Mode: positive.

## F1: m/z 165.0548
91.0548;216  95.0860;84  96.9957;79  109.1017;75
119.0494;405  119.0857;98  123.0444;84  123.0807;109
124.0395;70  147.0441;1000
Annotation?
Ion formula C9H9O3+; adduct and structure open. Confidence 1.00. RT 645 s.
Fragment ions: 91.0548 C7H7+ loss of C2H2O3 | 119.0494 C8H7O+ loss of CH2O2 | 123.0444 C7H7O2+ loss of C2H2O | 147.0441 C9H7O2+ loss of H2O

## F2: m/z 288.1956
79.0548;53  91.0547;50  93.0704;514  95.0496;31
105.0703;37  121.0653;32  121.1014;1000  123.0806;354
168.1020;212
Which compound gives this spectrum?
Ion formula C18H26NO2+; adduct and structure open. Confidence 0.97. RT 649 s.
Fragment ions: 79.0548 C6H7+ | 91.0547 C7H7+ | 93.0704 C7H9+ | 121.1014 C9H13+ | 123.0806 C8H11O+ | 168.1020 C9H14NO2+

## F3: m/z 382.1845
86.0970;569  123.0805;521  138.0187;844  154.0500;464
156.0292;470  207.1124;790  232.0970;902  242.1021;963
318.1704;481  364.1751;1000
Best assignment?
Ion C19H28NO7+, likely [M+H]+ of C19H27NO7; structure open. Confidence 0.94. RT 650 s.
Fragment ions: 86.0970 C5H12N+ | 123.0805 C8H11O+ | 138.0187 C6H4NO3+ | 154.0500 C7H8NO3+ | 156.0292 C6H6NO4+ | 232.0970 C13H14NO3+ | 242.1021 C11H16NO5+ | 318.1704 C18H24NO4+ loss of CH2O2 + H2O | 364.1751 C19H26NO6+ loss of H2O

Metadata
Organism: Streptomyces cattleya
Instrument: Q Exactive
Medium: R5A
Extract: PBS
Genotype: wild type
Study: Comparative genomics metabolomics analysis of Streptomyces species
